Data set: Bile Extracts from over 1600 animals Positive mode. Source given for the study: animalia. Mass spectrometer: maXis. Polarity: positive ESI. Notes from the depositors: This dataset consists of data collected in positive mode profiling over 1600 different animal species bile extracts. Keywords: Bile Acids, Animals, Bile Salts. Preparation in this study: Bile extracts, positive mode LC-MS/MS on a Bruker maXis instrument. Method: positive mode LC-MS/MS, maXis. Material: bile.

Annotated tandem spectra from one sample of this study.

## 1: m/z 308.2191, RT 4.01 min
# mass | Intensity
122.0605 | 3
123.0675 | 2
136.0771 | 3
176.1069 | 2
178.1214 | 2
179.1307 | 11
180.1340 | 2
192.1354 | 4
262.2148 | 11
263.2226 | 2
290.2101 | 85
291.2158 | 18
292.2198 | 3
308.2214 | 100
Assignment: Ion C18H30NO3+, likely [M+H]+ of C18H29NO3; structure open. Confidence 0.97.
Assigned peaks: m/z 122.0605 C7H8NO+ loss of C11H22O2; m/z 262.2148 C17H28NO+ loss of CH2O2; m/z 290.2101 C18H28NO2+ loss of H2O; m/z 308.2214 precursor
Structure candidates for C18H29NO3 [M+H]+, most likely first: 1-hydroxy-12-(5-hydroxy-6-methylpyridin-2-yl)dodecan-6-one, Cc1nc(CCCCCCC(=O)CCCCCO)ccc1O 0.06; 12-(4-hydroxyanilino)dodecanoic acid, O=C(O)CCCCCCCCCCCNc1ccc(O)cc1 0.04; O=C(O)CC1(CN2CC3(CCCCC3)CC2=O)CCCCC1 0.03; none of these 0.87

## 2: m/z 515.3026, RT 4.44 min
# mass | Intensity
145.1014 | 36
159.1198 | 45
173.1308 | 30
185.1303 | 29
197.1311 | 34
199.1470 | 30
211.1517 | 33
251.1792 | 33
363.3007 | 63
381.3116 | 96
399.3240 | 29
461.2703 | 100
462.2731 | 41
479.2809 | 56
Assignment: Ion formula C27H47O7S+; adduct and structure open. Another ion of the same compound would help confirm this. Confidence 0.91.
Assigned peaks: m/z 145.1014 C11H13+; m/z 159.1198 C9H19S+; m/z 173.1308 C13H17+; m/z 197.1311 C15H17+; m/z 199.1470 C15H19+; m/z 211.1517 C13H23S+; m/z 251.1792 C19H23+; m/z 461.2703 C27H41O4S+ loss of 3 H2O; m/z 479.2809 C27H43O5S+ loss of 2 H2O

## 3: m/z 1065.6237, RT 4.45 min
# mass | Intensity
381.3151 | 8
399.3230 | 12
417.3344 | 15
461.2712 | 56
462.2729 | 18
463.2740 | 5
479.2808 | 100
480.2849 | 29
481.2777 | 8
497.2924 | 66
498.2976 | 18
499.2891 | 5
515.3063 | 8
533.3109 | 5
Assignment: Ion formula C54H97O16S2+; adduct and structure open. Class: Steroids and steroid derivatives. Confidence 0.96.
Assigned peaks: m/z 399.3230 C27H43O2+; m/z 417.3344 C27H45O3+
Structure candidates for C27H48O8S [2M+H]+, most likely first: CC(CCCC(C)C1CCC2C3C(O)CC4CC(O)C(O)CC4(C)C3CC(O)C12C)COS(=O)(=O)O (in silico) 0.07; CC(CCCC(C)C1CC(O)C2C3CC(O)C4(O)CC(O)CCC4(C)C3CCC12C)COS(=O)(=O)O 0.04; none of these 0.89

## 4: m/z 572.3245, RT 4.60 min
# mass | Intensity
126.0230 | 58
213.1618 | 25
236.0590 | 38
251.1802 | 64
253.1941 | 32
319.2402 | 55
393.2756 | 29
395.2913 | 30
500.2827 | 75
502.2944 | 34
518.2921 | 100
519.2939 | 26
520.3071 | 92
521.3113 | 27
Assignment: Level 3: related to the [M+H]+ ion of a known compound, CC(CCC(O)C(C)C(=O)NCCS(=O)(=O)O)C1CCC2C3C(O)CC4CC(O)CCC4(C)C3CC(O)C12C, with -H2 (-2.0157 Da). That gives C29H49NO8S ([M+H]+). Treat the relationship as a lead only.
Assigned peaks: m/z 126.0230 C2H8NO3S+; m/z 213.1618 C16H21+; m/z 236.0590 C8H14NO5S+; m/z 253.1941 C19H25+; m/z 393.2756 C27H37O2+ loss of C2H13NO6S; m/z 395.2913 C27H39O2+ loss of C2H11NO6S; m/z 500.2827 C29H42NO4S+ loss of H8O4; m/z 518.2921 C29H44NO5S+ loss of 3 H2O

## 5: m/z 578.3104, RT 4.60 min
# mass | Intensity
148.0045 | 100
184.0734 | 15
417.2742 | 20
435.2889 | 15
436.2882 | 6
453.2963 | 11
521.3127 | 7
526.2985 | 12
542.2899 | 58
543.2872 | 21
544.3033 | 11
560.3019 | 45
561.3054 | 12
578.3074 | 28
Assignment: Ion C29H49NNaO7S+, likely [M+Na]+ of C29H49NO7S; structure open. Class: Steroids and steroid derivatives. Confidence 0.95.
Assigned peaks: m/z 148.0045 C2H7NNaO3S+; m/z 560.3019 C29H47NNaO6S+ loss of H2O; m/z 578.3074 precursor

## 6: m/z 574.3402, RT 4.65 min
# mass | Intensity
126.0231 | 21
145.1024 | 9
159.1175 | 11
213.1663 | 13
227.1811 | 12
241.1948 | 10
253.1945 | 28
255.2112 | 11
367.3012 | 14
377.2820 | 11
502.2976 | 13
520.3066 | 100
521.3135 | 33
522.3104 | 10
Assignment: C29H51NO8S, [M+H]+: CC(CCC(O)C(C)C(=O)NCCS(=O)(=O)O)C1CCC2C3C(O)CC4CC(O)CCC4(C)C3CC(O)C12C or an isomer (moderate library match).
Assigned peaks: m/z 126.0231 C2H8NO3S+; m/z 145.1024 C11H13+; m/z 159.1175 C12H15+; m/z 213.1663 C13H25S+; m/z 241.1948 C18H25+; m/z 253.1945 C19H25+; m/z 255.2112 C19H27+; m/z 377.2820 C27H37O+ loss of C2H15NO7S; m/z 502.2976 C29H44NO4S+ loss of H8O4; m/z 520.3066 C29H46NO5S+ loss of 3 H2O; m/z 521.3135 C26H49O8S+ loss of C3H3N

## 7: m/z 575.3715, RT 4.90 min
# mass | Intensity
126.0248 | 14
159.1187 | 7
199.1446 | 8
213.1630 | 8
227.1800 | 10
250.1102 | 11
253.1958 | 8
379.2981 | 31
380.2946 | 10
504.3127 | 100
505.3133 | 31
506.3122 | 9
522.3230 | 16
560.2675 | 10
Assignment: Ion C29H55N2O7S+, likely [M+NH4]+ of C29H51NO7S; structure open. Class: Steroids and steroid derivatives. Confidence 0.97.
Assigned peaks: m/z 159.1187 C9H19S+; m/z 199.1446 C10H19N2O2+; m/z 213.1630 C16H21+; m/z 227.1800 C17H23+; m/z 250.1102 C10H20NO4S+; m/z 504.3127 C29H46NO4S+ loss of H9NO3; m/z 506.3122 C25H48NO7S+ loss of C4H7N; m/z 522.3230 C29H48NO5S+ loss of 2 H2O + NH3
Structure candidates for C29H51NO7S [M+NH4]+, most likely first: CC(CCCC(C)C1CCC2C3C(O)CC4CC(O)CCC4(C)C3CC(O)C12C)C(=O)NCCS(=O)(=O)O 0.47; none of these 0.53

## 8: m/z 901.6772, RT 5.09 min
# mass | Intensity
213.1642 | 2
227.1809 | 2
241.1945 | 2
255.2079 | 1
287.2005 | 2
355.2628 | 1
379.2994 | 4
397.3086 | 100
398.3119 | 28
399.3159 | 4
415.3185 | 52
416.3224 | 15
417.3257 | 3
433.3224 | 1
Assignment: Ion formula C54H93O10+; adduct and structure open. Class: Steroids and steroid derivatives. Confidence 0.98.
Assigned peaks: m/z 379.2994 C27H39O+; m/z 397.3086 C27H41O2+; m/z 415.3185 C27H43O3+
Structure candidates for C27H46O5 [2M+H]+, most likely first: trihydroxycholestanoic acid, CC(CCCC(C)C1CCC2C3C(O)CC4CC(O)CCC4(C)C3CC(O)C12C)C(=O)O 0.30; CCC1C(O)C2C(CC(O)C3(C)C(C(C)CC(C)C(=O)O)CCC23)C2(C)CCC(O)CC12 0.06; CC(CCCC(C)C1CC(O)C2C3C(O)CC4CC(O)CCC4(C)C3CCC12C)C(=O)O 0.04; none of these 0.60

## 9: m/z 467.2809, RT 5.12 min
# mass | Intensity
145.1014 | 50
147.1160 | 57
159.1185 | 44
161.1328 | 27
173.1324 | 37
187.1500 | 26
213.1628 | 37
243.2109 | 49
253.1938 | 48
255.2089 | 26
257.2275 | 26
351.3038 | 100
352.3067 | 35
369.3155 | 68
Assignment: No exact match. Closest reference: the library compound, CC(CCCC(C)(O)COS(=O)(=O)O)C1CCC2C3C(O)CC4CC(O)CCC4(C)C3CC(O)C12C ([M+H-2H2O]+ 497.2931), shifted by -30.0106 (-CH2O). That gives C26H43O5S+. Treat the relationship as a lead only.
Assigned peaks: m/z 145.1014 C11H13+; m/z 147.1160 C11H15+; m/z 159.1185 C9H19S+; m/z 161.1328 C12H17+; m/z 173.1324 C13H17+; m/z 187.1500 C11H23S+; m/z 213.1628 C16H21+; m/z 243.2109 C18H27+; m/z 253.1938 C19H25+; m/z 255.2089 C19H27+; m/z 369.3155 C26H41O+ loss of H2O4S

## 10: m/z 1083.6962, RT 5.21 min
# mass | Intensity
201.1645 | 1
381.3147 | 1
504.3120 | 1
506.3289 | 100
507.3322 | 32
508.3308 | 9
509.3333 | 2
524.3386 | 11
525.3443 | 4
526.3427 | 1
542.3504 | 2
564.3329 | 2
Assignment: Ion formula C58H103N2O12S2+; adduct and structure open. Class: Steroids and steroid derivatives. Confidence 0.94.
Structure candidates for C29H51NO6S [2M+H]+, most likely first: 3alpha,7alpha-dihydroxy-5beta-cholestan-26-oyl taurine, CC(CCCC(C)C1CCC2C3C(O)CC4CC(O)CCC4(C)C3CCC12C)C(=O)NCCS(=O)(=O)O 0.30; none of these 0.70

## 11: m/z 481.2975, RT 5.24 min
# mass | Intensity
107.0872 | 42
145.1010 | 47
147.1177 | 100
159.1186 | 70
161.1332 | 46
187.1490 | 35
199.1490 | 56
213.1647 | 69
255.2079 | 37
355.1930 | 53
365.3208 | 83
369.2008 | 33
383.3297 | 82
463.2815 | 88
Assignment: Ion C27H45O5S+, likely [M+H-2H2O]+ of C27H48O7S; structure open. Class: Steroids and steroid derivatives. Confidence 0.93.
Assigned peaks: m/z 145.1010 C11H13+; m/z 147.1177 C11H15+; m/z 159.1186 C9H19S+; m/z 161.1332 C12H17+; m/z 187.1490 C14H19+; m/z 199.1490 C15H19+; m/z 255.2079 C19H27+; m/z 355.1930 C19H31O4S+ loss of C8H14O; m/z 365.3208 C24H45S+ loss of C3O5; m/z 383.3297 C27H43O+ loss of H2O4S
Structure candidates for C27H48O7S [M+H-2H2O]+, most likely first: CC(CCCC(C)C1CCC2C3C(O)CC4CC(O)CCC4(C)C3CC(O)C12C)COS(=O)(=O)O (in silico) 0.10; none of these 0.90

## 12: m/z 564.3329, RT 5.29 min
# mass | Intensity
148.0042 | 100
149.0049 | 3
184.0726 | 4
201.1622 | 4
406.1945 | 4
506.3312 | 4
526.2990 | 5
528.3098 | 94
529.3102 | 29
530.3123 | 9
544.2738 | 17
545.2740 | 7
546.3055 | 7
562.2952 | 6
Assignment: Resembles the [M+Na]+ spectrum of Taurodeoxycholic acid (CC(CCC(=O)NCCS(=O)(=O)O)C1CCC2C3CCC4CC(O)CCC4(C)C3CC(O)C12C, m/z 522.2860); the precursor differs by +C3H6. That gives C29H51NO6S ([M+Na]+). Treat the relationship as a lead only.

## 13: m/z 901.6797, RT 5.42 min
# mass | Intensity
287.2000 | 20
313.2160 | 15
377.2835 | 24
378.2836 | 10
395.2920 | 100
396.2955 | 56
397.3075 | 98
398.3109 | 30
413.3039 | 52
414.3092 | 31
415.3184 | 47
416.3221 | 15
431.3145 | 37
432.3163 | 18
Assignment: Ion formula C54H93O10+; adduct and structure open. Class: Steroids and steroid derivatives. Confidence 0.99.
Assigned peaks: m/z 287.2000 C19H27O2+; m/z 313.2160 C21H29O2+; m/z 377.2835 C27H37O+; m/z 395.2920 C27H39O2+; m/z 397.3075 C27H41O2+; m/z 413.3039 C27H41O3+; m/z 415.3184 C27H43O3+; m/z 431.3145 C27H43O4+
Structure candidates for C27H46O5 [2M+H]+, most likely first: 3alpha,12alpha,22-Trihydroxy-5beta-cholestan-26-oic acid, CC(CCC(O)C(C)C1CCC2C3CCC4CC(O)CCC4(C)C3CC(O)C12C)C(=O)O 0.20; CC(CCCC(C)C1C(O)CC2C3C(O)CC4CC(O)CCC4(C)C3CCC21C)C(=O)O 0.04; none of these 0.76

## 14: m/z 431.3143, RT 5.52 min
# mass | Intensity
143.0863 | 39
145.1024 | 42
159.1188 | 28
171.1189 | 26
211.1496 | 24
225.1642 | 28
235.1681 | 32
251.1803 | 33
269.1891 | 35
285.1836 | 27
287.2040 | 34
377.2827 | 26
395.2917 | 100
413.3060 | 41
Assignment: Ion formula C27H43O4+; adduct and structure open. Class: Steroids and steroid derivatives. Confidence 1.00.
Assigned peaks: m/z 143.0863 C11H11+; m/z 145.1024 C11H13+; m/z 211.1496 C16H19+; m/z 225.1642 C17H21+; m/z 235.1681 C15H23O2+ loss of C12H20O2; m/z 269.1891 C19H25O+ loss of C8H18O3; m/z 285.1836 C19H25O2+ loss of C8H18O2; m/z 377.2827 C27H37O+ loss of 3 H2O; m/z 395.2917 C27H39O2+ loss of 2 H2O; m/z 413.3060 C27H41O3+ loss of H2O

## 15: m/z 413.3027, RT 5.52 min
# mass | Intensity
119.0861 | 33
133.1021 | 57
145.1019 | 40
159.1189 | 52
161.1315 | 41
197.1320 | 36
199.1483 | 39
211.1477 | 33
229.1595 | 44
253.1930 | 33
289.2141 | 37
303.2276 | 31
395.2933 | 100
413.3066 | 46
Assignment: Ion formula C27H41O3+; adduct and structure open. Class: Steroids and steroid derivatives. Confidence 1.00.
Assigned peaks: m/z 119.0861 C9H11+; m/z 133.1021 C10H13+; m/z 145.1019 C11H13+; m/z 161.1315 C12H17+; m/z 197.1320 C15H17+; m/z 199.1483 C15H19+; m/z 211.1477 C16H19+; m/z 229.1595 C16H21O+ loss of C11H20O2; m/z 253.1930 C19H25+ loss of C8H16O3; m/z 289.2141 C19H29O2+ loss of C8H12O; m/z 395.2933 C27H39O2+ loss of H2O; m/z 413.3066 precursor

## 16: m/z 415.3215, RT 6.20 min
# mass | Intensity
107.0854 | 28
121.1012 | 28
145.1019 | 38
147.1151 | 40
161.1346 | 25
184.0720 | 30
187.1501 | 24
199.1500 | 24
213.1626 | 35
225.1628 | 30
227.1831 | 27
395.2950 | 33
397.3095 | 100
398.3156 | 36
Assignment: Ion formula C27H43O3+; adduct and structure open. Class: Steroids and steroid derivatives. Confidence 1.00.
Assigned peaks: m/z 107.0854 C8H11+; m/z 121.1012 C9H13+; m/z 145.1019 C11H13+; m/z 147.1151 C11H15+; m/z 213.1626 C16H21+; m/z 225.1628 C17H21+ loss of C10H22O3; m/z 397.3095 C27H41O2+ loss of H2O

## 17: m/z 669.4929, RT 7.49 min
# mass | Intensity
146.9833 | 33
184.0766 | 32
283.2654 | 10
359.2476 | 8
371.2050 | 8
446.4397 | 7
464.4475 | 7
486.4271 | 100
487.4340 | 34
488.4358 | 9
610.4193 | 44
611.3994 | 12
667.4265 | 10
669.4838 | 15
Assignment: Ion C35H71N2NaO6P+, likely [M+Na]+ of C35H71N2O6P; structure open. Class: Sphingolipids. Confidence 0.91.
Assigned peaks: m/z 146.9833 C4H4O4P+; m/z 283.2654 C18H35O2+; m/z 371.2050 C16H33N2NaO4P+; m/z 610.4193 C32H62NNaO6P+ loss of C3H9N

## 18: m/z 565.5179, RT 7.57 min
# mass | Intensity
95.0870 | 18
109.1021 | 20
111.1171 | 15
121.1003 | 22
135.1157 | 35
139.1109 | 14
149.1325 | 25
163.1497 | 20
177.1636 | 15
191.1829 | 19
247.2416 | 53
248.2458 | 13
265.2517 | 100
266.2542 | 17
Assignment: Ion formula C36H69O4+; adduct and structure open. Class: Fatty Acyls. Confidence 1.00.
Assigned peaks: m/z 109.1021 C8H13+; m/z 111.1171 C8H15+; m/z 121.1003 C9H13+; m/z 135.1157 C10H15+; m/z 139.1109 C9H15O+; m/z 149.1325 C11H17+; m/z 177.1636 C13H21+; m/z 247.2416 C18H31+; m/z 265.2517 C18H33O+

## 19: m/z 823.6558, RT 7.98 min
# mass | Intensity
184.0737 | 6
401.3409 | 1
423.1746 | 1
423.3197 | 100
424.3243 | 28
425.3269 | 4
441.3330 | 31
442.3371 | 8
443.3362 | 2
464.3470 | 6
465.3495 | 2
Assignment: Ion formula C54H88NaO4+; adduct and structure open. Class: Steroids and steroid derivatives. Confidence 0.94.
Assigned peaks: m/z 423.3197 C27H44NaO2+

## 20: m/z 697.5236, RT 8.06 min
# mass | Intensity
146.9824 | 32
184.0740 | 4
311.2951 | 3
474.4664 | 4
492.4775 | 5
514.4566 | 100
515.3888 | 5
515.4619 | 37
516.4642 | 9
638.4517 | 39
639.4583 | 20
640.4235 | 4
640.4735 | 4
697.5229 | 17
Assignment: Ion C37H75N2NaO6P+, likely [M+Na]+ of C37H75N2O6P; structure open. Class: Sphingolipids. Confidence 0.97.
Assigned peaks: m/z 515.3888 C29H56O5P+ loss of C8H19N2NaO; m/z 638.4517 C34H66NNaO6P+ loss of C3H9N; m/z 697.5229 precursor

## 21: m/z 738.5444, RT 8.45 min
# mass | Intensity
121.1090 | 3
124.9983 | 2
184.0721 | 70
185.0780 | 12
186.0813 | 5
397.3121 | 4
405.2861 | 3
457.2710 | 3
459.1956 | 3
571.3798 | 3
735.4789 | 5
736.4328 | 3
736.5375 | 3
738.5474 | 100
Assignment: Level 3: PC O-34:5 | C42H76NO7P | [M+H]+.
Assigned peaks: m/z 397.3121 C27H41O2+; m/z 738.5474 precursor

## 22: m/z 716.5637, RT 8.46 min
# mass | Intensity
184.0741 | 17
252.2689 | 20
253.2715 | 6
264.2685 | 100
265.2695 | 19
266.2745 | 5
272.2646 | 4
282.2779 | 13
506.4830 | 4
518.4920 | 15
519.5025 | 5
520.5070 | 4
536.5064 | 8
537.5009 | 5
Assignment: Ion C40H78NO9+, likely [M+H]+ of C40H77NO9; structure open. Class: Sphingolipids. Confidence 0.96.
Assigned peaks: m/z 252.2689 C17H34N+; m/z 264.2685 C18H34N+; m/z 282.2779 C18H36NO+; m/z 518.4920 C34H64NO2+ loss of C6H14O7; m/z 520.5070 C34H66NO2+ loss of C6H12O7; m/z 536.5064 C34H66NO3+ loss of C6H12O6; m/z 537.5009 C38H65O+ loss of C2H13NO8

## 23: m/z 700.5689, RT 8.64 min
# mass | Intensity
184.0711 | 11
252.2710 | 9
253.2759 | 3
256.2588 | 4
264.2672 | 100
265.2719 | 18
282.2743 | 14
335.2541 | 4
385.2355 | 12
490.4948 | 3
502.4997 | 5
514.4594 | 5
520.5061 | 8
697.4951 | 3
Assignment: Lipid: HexCer 18:1;O2/16:0 (C40H77NO8, [M+H]+). Double-bond positions are not determined.
Assigned peaks: m/z 264.2672 C18H34N+; m/z 385.2355 C24H33O4+; m/z 502.4997 C34H64NO+ loss of C6H14O7; m/z 520.5061 C34H66NO2+ loss of C6H12O6

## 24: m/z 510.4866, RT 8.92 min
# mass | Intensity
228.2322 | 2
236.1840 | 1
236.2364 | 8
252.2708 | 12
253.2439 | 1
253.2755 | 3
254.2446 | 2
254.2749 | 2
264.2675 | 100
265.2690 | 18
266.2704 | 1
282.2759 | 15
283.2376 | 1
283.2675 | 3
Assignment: Lipid: Cer 18:1;O2/14:0 (C32H63NO3, [M+H]+).
Assigned peaks: m/z 236.2364 C16H30N+; m/z 264.2675 C18H34N+

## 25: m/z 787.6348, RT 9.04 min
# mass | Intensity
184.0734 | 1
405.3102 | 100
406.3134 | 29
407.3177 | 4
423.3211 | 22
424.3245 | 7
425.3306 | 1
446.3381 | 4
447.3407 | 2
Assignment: Ion formula C54H84NaO2+; adduct and structure open. Class: Steroids and steroid derivatives. Confidence 1.00.
Assigned peaks: m/z 405.3102 C27H42NaO+

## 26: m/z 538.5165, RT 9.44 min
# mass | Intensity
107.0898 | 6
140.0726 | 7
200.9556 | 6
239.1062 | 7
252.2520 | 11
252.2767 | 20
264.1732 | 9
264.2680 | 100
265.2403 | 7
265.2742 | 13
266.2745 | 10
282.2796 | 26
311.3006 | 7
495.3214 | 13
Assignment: [M+H]+ of Cer 18:1;O2/16:0, C34H67NO3 (rule-based lipid annotation). Double-bond positions are not determined.
Assigned peaks: m/z 264.2680 C18H34N+; m/z 282.2796 C18H36NO+
